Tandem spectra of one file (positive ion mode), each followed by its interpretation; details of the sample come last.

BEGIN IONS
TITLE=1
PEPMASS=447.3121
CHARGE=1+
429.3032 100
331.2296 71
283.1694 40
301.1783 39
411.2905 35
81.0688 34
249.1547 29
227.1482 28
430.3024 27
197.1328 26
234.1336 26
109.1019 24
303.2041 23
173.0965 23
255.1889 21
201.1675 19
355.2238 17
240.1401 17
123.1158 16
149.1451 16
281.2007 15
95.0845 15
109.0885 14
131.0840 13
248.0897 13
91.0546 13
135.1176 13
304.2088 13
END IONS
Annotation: Composition C27H43O5+; not identified further. Confidence 0.98. Observed at 2.4 min.
Assigned peaks: m/z 81.0688 C6H9+; m/z 91.0546 C7H7+; m/z 95.0845 C7H11+; m/z 109.1019 C8H13+; m/z 123.1158 C9H15+; m/z 131.0840 C10H11+; m/z 135.1176 C10H15+; m/z 173.0965 C12H13O+; m/z 197.1328 C15H17+; m/z 301.1783 C19H25O3+; m/z 331.2296 C21H31O3+; m/z 411.2905 C27H39O3+; m/z 429.3032 C27H41O4+
Possible structures for C27H44O6 [M+H-H2O]+ (probability): Ecdysone, CC(C(O)CCC(C)(C)O)C1CCC2(O)C3=CC(=O)C4CC(O)C(O)CC4(C)C3CCC12C: 11%; none of these: 89%

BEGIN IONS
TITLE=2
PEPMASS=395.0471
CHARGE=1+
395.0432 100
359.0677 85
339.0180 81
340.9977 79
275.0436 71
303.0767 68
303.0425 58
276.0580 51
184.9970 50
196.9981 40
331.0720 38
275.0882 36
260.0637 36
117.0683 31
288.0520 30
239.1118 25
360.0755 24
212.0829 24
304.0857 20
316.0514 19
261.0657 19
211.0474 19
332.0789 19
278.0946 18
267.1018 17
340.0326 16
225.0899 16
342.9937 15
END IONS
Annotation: Best structure, with high confidence: Ustin II, CC=C(C)c1c(Cl)c(O)c(C)c2c1Oc1cc(O)c(Cl)c(C)c1C(=O)O2 (C19H16Cl2O5, [M+H]+). Confidence 1.00. Observed at 3.7 min.
Assigned peaks: m/z 117.0683 C9H9+; m/z 196.9981 C9H6ClO3+; m/z 225.0899 C15H13O2+; m/z 261.0657 C15H14ClO2+; m/z 267.1018 C17H15O3+; m/z 275.0882 C15H15O5+; m/z 303.0425 C16H12ClO4+; m/z 303.0767 C17H16ClO3+; m/z 331.0720 C18H16ClO4+; m/z 339.0180 C16H13Cl2O4+; m/z 340.9977 C15H11Cl2O5+ (piece *c1c(Cl)c(O)c(C)c2c1Oc1cc(O)c(Cl)c(C)c1C(=O)O2); m/z 342.9937 C18H9Cl2O3+; m/z 359.0677 C19H16ClO5+; m/z 395.0432 precursor
Possible structures for C19H16Cl2O5 [M+H]+ (probability): Ustin II, CC=C(C)c1c(Cl)c(O)c(C)c2c1Oc1cc(O)c(Cl)c(C)c1C(=O)O2: 100%; none of these: 0%

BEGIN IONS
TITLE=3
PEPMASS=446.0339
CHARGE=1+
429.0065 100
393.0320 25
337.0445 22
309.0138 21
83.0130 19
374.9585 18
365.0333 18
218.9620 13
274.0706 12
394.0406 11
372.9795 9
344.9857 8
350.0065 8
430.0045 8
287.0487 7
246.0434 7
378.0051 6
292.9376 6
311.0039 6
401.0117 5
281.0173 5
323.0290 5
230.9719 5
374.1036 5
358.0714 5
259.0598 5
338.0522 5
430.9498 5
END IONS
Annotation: Composition C19H19Cl3NO5+; not identified further. Confidence 0.95. Observed at 3.9 min.
Assigned peaks: m/z 83.0130 C4H3O2+; m/z 218.9620 C8H5Cl2O3+; m/z 246.0434 C11H14Cl2NO+; m/z 287.0487 C16H12ClO3+; m/z 344.9857 C15H12Cl3O3+; m/z 365.0333 C18H15Cl2O4+; m/z 372.9795 C16H12Cl3O4+; m/z 374.9585 C15H10Cl3O5+; m/z 378.0051 C15H15Cl3NO4+; m/z 401.0117 C18H16Cl3O4+; m/z 429.0065 C19H16Cl3O5+; m/z 430.0045 C18H15Cl3NO5+

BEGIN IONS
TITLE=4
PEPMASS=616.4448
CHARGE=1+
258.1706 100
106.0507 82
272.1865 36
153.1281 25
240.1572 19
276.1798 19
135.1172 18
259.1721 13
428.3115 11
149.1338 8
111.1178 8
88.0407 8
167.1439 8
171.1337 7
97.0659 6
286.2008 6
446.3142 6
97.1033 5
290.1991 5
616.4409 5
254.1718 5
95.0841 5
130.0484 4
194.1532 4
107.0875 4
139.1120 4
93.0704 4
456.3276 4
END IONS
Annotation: Ion C33H62NO9+, likely [M+H]+ of C33H61NO9; structure open. Confidence 0.96. Observed at 4.7 min.
Assigned peaks: m/z 88.0407 C3H6NO2+; m/z 95.0841 C7H11+; m/z 97.0659 C6H9O+; m/z 106.0507 C3H8NO3+; m/z 111.1178 C8H15+; m/z 130.0484 C5H8NO3+; m/z 135.1172 C10H15+; m/z 149.1338 C11H17+; m/z 153.1281 C10H17O+; m/z 167.1439 C11H19O+; m/z 240.1572 C13H22NO3+; m/z 258.1706 C13H24NO4+; m/z 272.1865 C14H26NO4+; m/z 276.1798 C13H26NO5+; m/z 286.2008 C15H28NO4+; m/z 290.1991 C14H28NO5+; m/z 446.3142 C23H44NO7+; m/z 616.4409 precursor
Possible structures for C33H61NO9 [M+H]+ (probability): CC(C)CCCCC(O)CC(=O)OC(CCCCC(C)C)CC(=O)OC(CCCCC(C)C)CC(=O)NC(CO)C(=O)O (in silico): 18%; CCCCCCCC(O)CC(=O)OC(CCCCCCC)CC(=O)OC(CCCCCCC)CC(=O)NC(CO)C(=O)O (in silico): 6%; none of these: 76%

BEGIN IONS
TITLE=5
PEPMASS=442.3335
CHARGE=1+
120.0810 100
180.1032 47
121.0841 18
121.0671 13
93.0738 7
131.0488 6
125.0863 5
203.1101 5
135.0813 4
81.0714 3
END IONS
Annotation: Ion C28H44NO3+, likely [M+H]+ of C28H43NO3; structure open. Class: Carboxylic acids and derivatives. Confidence 0.90. Observed at 4.9 min.
Assigned peaks: m/z 120.0810 C8H10N+; m/z 131.0488 C9H7O+; m/z 180.1032 C10H14NO2+
Possible structures for C28H43NO3 [M+H]+ (probability): CCCCCCCCCCCCCC=CC=CC(=O)NC(Cc1ccccc1)C(=O)OC (in silico): 12%; none of these: 88%

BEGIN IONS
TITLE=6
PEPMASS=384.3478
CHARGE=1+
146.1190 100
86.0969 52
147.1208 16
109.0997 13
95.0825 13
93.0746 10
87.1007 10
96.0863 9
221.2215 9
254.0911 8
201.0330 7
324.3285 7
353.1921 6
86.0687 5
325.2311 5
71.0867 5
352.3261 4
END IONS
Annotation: Ion C23H46NO3+, likely [M+H]+ of C23H45NO3; structure open. Confidence 0.95. Observed at 5.0 min.
Assigned peaks: m/z 71.0867 C5H11+; m/z 86.0969 C5H12N+; m/z 109.0997 C8H13+; m/z 146.1190 C7H16NO2+; m/z 324.3285 C21H42NO+
Possible structures for C23H45NO3 [M+H]+ (probability): methyl (2S)-2-(hexadecanoylamino)-4-methylpentanoate, CCCCCCCCCCCCCCCC(=O)NC(CC(C)C)C(=O)OC: 17%; none of these: 83%

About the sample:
MS platform: Maxis II HD Bruker q-TOF
Study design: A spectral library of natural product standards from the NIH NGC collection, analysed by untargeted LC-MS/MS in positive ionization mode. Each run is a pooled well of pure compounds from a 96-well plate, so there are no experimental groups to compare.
Sample metadata: material: methyl 2-[(2-hydroxy-3-methylbutanoyl)amino]-3-methylbutanoate; run type: standard
Title: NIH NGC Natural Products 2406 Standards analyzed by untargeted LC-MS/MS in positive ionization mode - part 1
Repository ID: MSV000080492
